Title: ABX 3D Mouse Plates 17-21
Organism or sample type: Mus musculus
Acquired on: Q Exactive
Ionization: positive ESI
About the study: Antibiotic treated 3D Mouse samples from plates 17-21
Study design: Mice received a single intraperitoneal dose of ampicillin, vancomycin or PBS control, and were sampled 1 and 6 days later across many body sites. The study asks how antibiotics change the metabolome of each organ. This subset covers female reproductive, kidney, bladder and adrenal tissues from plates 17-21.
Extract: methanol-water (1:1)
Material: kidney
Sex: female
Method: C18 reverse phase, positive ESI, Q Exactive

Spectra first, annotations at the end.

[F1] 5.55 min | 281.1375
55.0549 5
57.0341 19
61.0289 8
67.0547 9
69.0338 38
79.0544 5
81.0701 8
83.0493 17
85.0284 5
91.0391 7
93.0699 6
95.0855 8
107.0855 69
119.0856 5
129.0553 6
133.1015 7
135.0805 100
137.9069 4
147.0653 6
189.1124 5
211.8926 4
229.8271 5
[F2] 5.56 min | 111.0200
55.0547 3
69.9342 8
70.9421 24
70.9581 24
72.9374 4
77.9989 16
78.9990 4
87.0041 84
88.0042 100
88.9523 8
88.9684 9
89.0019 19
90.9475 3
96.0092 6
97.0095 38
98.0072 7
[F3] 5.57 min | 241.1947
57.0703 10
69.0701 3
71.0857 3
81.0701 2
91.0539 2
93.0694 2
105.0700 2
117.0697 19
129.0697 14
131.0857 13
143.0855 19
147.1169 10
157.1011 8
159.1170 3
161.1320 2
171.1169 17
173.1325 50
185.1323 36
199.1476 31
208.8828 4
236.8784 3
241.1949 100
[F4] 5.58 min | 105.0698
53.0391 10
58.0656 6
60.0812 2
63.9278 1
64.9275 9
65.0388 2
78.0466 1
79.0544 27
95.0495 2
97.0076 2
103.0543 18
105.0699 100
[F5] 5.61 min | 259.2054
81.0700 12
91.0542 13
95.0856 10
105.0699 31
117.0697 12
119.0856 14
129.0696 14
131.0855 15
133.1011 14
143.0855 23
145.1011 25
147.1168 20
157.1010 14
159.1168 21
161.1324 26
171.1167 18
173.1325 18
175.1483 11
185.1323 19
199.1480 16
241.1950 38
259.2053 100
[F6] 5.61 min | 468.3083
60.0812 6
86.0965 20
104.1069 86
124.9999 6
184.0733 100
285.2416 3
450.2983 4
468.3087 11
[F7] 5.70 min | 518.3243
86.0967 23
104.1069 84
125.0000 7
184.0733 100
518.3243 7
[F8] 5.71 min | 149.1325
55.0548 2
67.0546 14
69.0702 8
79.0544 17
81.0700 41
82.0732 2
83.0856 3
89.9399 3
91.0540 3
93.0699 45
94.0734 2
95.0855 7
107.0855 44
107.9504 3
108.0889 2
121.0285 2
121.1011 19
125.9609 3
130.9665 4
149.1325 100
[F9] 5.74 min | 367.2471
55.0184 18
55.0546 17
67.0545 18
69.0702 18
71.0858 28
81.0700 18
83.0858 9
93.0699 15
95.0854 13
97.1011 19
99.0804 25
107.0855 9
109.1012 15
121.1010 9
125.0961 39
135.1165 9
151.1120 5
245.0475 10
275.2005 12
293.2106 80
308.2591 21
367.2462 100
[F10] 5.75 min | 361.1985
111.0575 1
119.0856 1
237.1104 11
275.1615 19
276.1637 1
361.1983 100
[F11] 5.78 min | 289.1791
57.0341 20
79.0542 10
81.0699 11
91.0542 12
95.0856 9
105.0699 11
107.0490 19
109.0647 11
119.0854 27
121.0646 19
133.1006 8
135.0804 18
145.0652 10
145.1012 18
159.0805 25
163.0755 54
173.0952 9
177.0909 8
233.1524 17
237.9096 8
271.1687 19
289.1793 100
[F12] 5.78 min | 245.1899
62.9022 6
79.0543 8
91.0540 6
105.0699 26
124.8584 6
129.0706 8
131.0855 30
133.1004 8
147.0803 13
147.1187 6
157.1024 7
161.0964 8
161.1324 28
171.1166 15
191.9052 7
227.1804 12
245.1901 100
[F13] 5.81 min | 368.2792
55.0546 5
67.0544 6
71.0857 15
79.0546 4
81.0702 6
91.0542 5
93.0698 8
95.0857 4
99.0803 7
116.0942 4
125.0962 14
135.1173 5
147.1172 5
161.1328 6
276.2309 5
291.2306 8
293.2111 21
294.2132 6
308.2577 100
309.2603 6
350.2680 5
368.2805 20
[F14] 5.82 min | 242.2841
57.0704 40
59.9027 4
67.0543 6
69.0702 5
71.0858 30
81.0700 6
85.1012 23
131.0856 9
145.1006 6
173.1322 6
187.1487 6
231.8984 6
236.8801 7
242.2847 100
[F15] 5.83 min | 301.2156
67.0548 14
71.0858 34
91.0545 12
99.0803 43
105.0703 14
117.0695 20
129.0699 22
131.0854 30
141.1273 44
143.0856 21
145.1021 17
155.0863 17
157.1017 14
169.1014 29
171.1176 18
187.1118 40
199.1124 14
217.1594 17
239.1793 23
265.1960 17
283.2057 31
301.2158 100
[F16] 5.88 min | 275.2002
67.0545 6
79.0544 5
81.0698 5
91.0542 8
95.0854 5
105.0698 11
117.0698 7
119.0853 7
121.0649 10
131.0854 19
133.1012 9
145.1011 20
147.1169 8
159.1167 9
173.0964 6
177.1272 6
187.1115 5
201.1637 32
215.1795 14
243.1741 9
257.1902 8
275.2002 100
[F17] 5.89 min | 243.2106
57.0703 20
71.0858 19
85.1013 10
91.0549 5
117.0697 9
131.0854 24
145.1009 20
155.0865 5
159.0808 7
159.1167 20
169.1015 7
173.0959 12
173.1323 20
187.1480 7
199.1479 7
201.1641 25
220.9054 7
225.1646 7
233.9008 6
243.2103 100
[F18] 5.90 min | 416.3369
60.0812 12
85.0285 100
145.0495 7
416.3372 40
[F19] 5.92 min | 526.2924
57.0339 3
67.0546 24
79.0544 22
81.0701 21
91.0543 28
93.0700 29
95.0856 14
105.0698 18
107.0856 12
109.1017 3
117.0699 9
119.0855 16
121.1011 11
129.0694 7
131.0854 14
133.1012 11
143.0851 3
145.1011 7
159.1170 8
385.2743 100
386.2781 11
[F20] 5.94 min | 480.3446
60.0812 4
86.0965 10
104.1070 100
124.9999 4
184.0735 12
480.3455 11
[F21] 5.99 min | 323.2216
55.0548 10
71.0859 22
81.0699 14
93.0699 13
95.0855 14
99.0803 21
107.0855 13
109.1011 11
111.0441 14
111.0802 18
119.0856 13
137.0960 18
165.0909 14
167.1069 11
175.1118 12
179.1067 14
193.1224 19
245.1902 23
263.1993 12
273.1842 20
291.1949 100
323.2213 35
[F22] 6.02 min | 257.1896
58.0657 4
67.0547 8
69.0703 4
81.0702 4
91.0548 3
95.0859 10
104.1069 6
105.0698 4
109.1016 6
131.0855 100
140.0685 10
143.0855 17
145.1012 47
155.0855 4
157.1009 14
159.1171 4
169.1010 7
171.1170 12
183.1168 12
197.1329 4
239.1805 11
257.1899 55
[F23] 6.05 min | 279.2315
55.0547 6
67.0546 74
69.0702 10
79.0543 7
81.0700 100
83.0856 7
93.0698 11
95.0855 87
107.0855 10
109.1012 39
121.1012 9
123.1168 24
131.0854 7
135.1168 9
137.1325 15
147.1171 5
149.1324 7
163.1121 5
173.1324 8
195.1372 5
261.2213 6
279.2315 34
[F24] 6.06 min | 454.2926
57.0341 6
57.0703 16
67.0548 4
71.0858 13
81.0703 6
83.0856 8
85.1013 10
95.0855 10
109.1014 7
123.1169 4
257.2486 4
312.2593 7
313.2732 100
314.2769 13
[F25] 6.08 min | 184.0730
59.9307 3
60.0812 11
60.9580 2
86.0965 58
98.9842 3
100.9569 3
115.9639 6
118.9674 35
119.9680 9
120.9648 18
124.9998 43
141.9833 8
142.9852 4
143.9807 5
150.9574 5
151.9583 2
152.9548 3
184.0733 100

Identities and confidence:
F1 (281.1375): The ion is C15H21O5+.
Candidates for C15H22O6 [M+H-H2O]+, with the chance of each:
Cc1ccc(C2OC(CO)C(O)C(C(O)CO)O2)cc1C, p=0.27
Cc1ccc(C2OCC(O)C(C(O)C(O)CO)O2)cc1C, p=0.09
Cc1ccc(C2OCC(O)C(C(O)C(O)CO)O2)c(C)c1, p=0.07
something else, p=0.57
Assigned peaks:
55.0549 C4H7+
57.0341 C3H5O+
61.0289 C2H5O2+
67.0547 C5H7+
69.0338 C4H5O+
79.0544 C6H7+
81.0701 C6H9+
83.0493 C5H7O+
85.0284 C4H5O2+
91.0391 C3H7O3+
93.0699 C7H9+
95.0855 C7H11+
107.0855 C8H11+
119.0856 C9H11+
129.0553 C6H9O3+
133.1015 C10H13+
135.0805 C9H11O+
147.0653 C6H11O4+
189.1124 C9H17O4+
F2 (111.0200): Unknown.
F3 (241.1947): The ion is C18H25+. Confidence 0.99.
Assigned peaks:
57.0703 C4H9+
69.0701 C5H9+
71.0857 C5H11+
81.0701 C6H9+
105.0700 C8H9+
117.0697 C9H9+
129.0697 C10H9+
131.0857 C10H11+
143.0855 C11H11+
147.1169 C11H15+
157.1011 C12H13+
159.1170 C12H15+
161.1320 C12H17+
171.1169 C13H15+
173.1325 C13H17+
185.1323 C14H17+
199.1476 C15H19+
241.1949 precursor
F4 (105.0698): The ion is C8H9+. Confidence 1.00.
Assigned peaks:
53.0391 C4H5+
65.0388 C5H5+
79.0544 C6H7+
105.0699 precursor
F5 (259.2054): The ion is C18H27O+. Confidence 1.00.
Assigned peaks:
81.0700 C6H9+
91.0542 C7H7+
95.0856 C7H11+
105.0699 C8H9+
117.0697 C9H9+
119.0856 C9H11+
129.0696 C10H9+
131.0855 C10H11+
133.1011 C10H13+
143.0855 C11H11+
145.1011 C11H13+
147.1168 C11H15+
157.1010 C12H13+
159.1168 C12H15+
161.1324 C12H17+
171.1167 C13H15+
173.1325 C13H17+
175.1483 C13H19+
185.1323 C14H17+
199.1480 C15H19+
241.1950 C18H25+
259.2053 precursor
F6 (468.3083): lysophosphatidylcholine; LPC 14:0; C22H46NO7P; [M+H]+.
Assigned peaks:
60.0812 C3H10N+
86.0965 C5H12N+
104.1069 C5H14NO+
124.9999 C2H6O4P+
184.0733 C5H15NO4P+
450.2983 C22H45NO6P+
468.3087 precursor
F7 (518.3243): lysophosphatidylcholine; LPC 18:3; C26H48NO7P; [M+H]+.
Assigned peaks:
86.0967 C5H12N+
104.1069 C5H14NO+
125.0000 C2H6O4P+
184.0733 C5H15NO4P+
518.3243 precursor
F8 (149.1325): The ion is C11H17+.
Assigned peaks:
55.0548 C4H7+
67.0546 C5H7+
69.0702 C5H9+
79.0544 C6H7+
81.0700 C6H9+
83.0856 C6H11+
91.0540 C7H7+
93.0699 C7H9+
95.0855 C7H11+
107.0855 C8H11+
121.1011 C9H13+
149.1325 precursor
F9 (367.2471): The ion is C21H35O5+. Confidence 0.96.
Assigned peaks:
55.0184 C3H3O+
55.0546 C4H7+
67.0545 C5H7+
69.0702 C5H9+
71.0858 C5H11+
81.0700 C6H9+
83.0858 C6H11+
93.0699 C7H9+
95.0854 C7H11+
97.1011 C7H13+
99.0804 C6H11O+
107.0855 C8H11+
109.1012 C8H13+
121.1010 C9H13+
125.0961 C8H13O+
135.1165 C10H15+
151.1120 C10H15O+
275.2005 C18H27O2+
293.2106 C18H29O3+
367.2462 precursor
F10 (361.1985): C19H30NaO5+; most likely C19H30O5 as [M+Na]+. No structure assigned. Confidence 0.97.
Assigned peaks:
237.1104 C11H18NaO4+
275.1615 C15H24NaO3+
361.1983 precursor
F11 (289.1791): The ion is C18H25O3+. Confidence 1.00.
Assigned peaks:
57.0341 C3H5O+
79.0542 C6H7+
81.0699 C6H9+
91.0542 C7H7+
95.0856 C7H11+
105.0699 C8H9+
107.0490 C7H7O+
109.0647 C7H9O+
119.0854 C9H11+
121.0646 C8H9O+
133.1006 C10H13+
135.0804 C9H11O+
145.0652 C10H9O+
145.1012 C11H13+
159.0805 C11H11O+
163.0755 C10H11O2+
173.0952 C12H13O+
177.0909 C11H13O2+
271.1687 C18H23O2+
289.1793 precursor
F12 (245.1899): The ion is C17H25O+.
Candidates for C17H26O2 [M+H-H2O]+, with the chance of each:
5-(4-hexylphenyl)pentanoic acid, CCCCCCc1ccc(CCCCC(=O)O)cc1, p=0.06
6-(4-pentylphenyl)hexanoic acid, CCCCCc1ccc(CCCCCC(=O)O)cc1, p=0.05
something else, p=0.89
Assigned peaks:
79.0543 C6H7+
91.0540 C7H7+
105.0699 C8H9+
129.0706 C10H9+
131.0855 C10H11+
133.1004 C10H13+
147.0803 C10H11O+
161.0964 C11H13O+
161.1324 C12H17+
171.1166 C13H15+
227.1804 C17H23+
245.1901 precursor
F13 (368.2792): The ion is C21H38NO4+. Confidence 0.98.
Assigned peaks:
55.0546 C4H7+
67.0544 C5H7+
71.0857 C5H11+
81.0702 C6H9+
91.0542 C7H7+
93.0698 C7H9+
99.0803 C6H11O+
125.0962 C8H13O+
135.1173 C10H15+
147.1172 C11H15+
161.1328 C12H17+
293.2111 C18H29O3+
308.2577 C19H34NO2+
350.2680 C21H36NO3+
368.2805 precursor
F14 (242.2841): The ion is C16H36N+.
Assigned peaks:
57.0704 C4H9+
69.0702 C5H9+
71.0858 C5H11+
85.1012 C6H13+
242.2847 precursor
F15 (301.2156): The ion is C20H29O2+.
Assigned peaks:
67.0548 C5H7+
71.0858 C5H11+
91.0545 C7H7+
99.0803 C6H11O+
105.0703 C8H9+
117.0695 C9H9+
129.0699 C10H9+
131.0854 C10H11+
141.1273 C9H17O+
143.0856 C11H11+
145.1021 C11H13+
155.0863 C12H11+
157.1017 C12H13+
169.1014 C13H13+
171.1176 C13H15+
187.1118 C13H15O+
199.1124 C14H15O+
217.1594 C15H21O+
239.1793 C18H23+
265.1960 C20H25+
283.2057 C20H27O+
301.2158 precursor
F16 (275.2002): The ion is C18H27O2+. Confidence 0.99.
Assigned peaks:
67.0545 C5H7+
79.0544 C6H7+
81.0698 C6H9+
91.0542 C7H7+
95.0854 C7H11+
105.0698 C8H9+
117.0698 C9H9+
119.0853 C9H11+
121.0649 C8H9O+
131.0854 C10H11+
133.1012 C10H13+
145.1011 C11H13+
147.1169 C11H15+
159.1167 C12H15+
173.0964 C12H13O+
177.1272 C12H17O+
187.1115 C13H15O+
201.1637 C15H21+
215.1795 C16H23+
243.1741 C17H23O+
257.1902 C18H25O+
275.2002 precursor
F17 (243.2106): The ion is C18H27+. Confidence 0.96.
Assigned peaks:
57.0703 C4H9+
71.0858 C5H11+
85.1013 C6H13+
91.0549 C7H7+
117.0697 C9H9+
131.0854 C10H11+
145.1009 C11H13+
159.1167 C12H15+
173.1323 C13H17+
187.1480 C14H19+
199.1479 C15H19+
201.1641 C15H21+
243.2103 precursor
F18 (416.3369): Fragments are those of a acylcarnitine. Mass fits CAR 16:0;O, C23H45NO5, as [M+H]+.
Assigned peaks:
60.0812 C3H10N+
85.0285 C4H5O2+
145.0495 C6H9O4+
416.3372 precursor
F19 (526.2924): LPE 22:6, C27H44NO7P, [M+H]+; lysophosphatidylethanolamine by its class-specific fragments. Double-bond position and branching are not determined.
Assigned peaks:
67.0546 C5H7+
79.0544 C6H7+
81.0701 C6H9+
91.0543 C7H7+
93.0700 C7H9+
95.0856 C7H11+
105.0698 C8H9+
107.0856 C8H11+
117.0699 C9H9+
119.0855 C9H11+
121.1011 C9H13+
129.0694 C10H9+
131.0854 C10H11+
133.1012 C10H13+
145.1011 C11H13+
159.1170 C12H15+
385.2743 C25H37O3+
F20 (480.3446): The ion is C24H51NO6P+. Likely class: Glycerophospholipids. Confidence 1.00.
Assigned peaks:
60.0812 C3H10N+
86.0965 C5H12N+
104.1070 C5H14NO+
124.9999 C2H6O4P+
184.0735 C5H15NO4P+
480.3455 precursor
F21 (323.2216): The ion is C19H31O4+. Likely class: Fatty Acyls.
Assigned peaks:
55.0548 C4H7+
71.0859 C5H11+
81.0699 C6H9+
93.0699 C7H9+
95.0855 C7H11+
99.0803 C6H11O+
107.0855 C8H11+
109.1011 C8H13+
111.0441 C6H7O2+
111.0802 C7H11O+
119.0856 C9H11+
137.0960 C9H13O+
165.0909 C10H13O2+
167.1069 C10H15O2+
175.1118 C12H15O+
179.1067 C11H15O2+
193.1224 C12H17O2+
245.1902 C17H25O+
273.1842 C18H25O2+
291.1949 C18H27O3+
323.2213 precursor
F22 (257.1896): The ion is C18H25O+.
Assigned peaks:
67.0547 C5H7+
81.0702 C6H9+
95.0859 C7H11+
109.1016 C8H13+
131.0855 C10H11+
143.0855 C11H11+
145.1012 C11H13+
155.0855 C12H11+
157.1009 C12H13+
169.1010 C13H13+
171.1170 C13H15+
183.1168 C14H15+
257.1899 precursor
F23 (279.2315): The ion is C18H31O2+.
Assigned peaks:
55.0547 C4H7+
67.0546 C5H7+
69.0702 C5H9+
79.0543 C6H7+
81.0700 C6H9+
83.0856 C6H11+
93.0698 C7H9+
95.0855 C7H11+
107.0855 C8H11+
109.1012 C8H13+
121.1012 C9H13+
123.1168 C9H15+
131.0854 C10H11+
135.1168 C10H15+
137.1325 C10H17+
147.1171 C11H15+
149.1324 C11H17+
163.1121 C11H15O+
195.1372 C12H19O2+
261.2213 C18H29O+
279.2315 precursor
F24 (454.2926): [M+H]+ of LPE 16:0, C21H44NO7P (rule-based lipid annotation).
Assigned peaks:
57.0341 C3H5O+
57.0703 C4H9+
67.0548 C5H7+
71.0858 C5H11+
81.0703 C6H9+
83.0856 C6H11+
85.1013 C6H13+
95.0855 C7H11+
109.1014 C8H13+
257.2486 C16H33O2+
313.2732 C19H37O3+
F25 (184.0730): [M]+ of C5H15NO4P: Phosphocholine, C[N+](C)(C)CCOP(=O)([O-])O. Likely class: Organonitrogen compounds.
Candidates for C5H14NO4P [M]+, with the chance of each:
Phosphocholine, C[N+](C)(C)CCOP(=O)([O-])O, p=0.95
something else, p=0.05
Assigned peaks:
60.0812 C3H10N+ protonated trimethylamine
86.0965 C5H12N+
98.9842 H4O4P+
124.9998 C2H6O4P+
184.0733 precursor
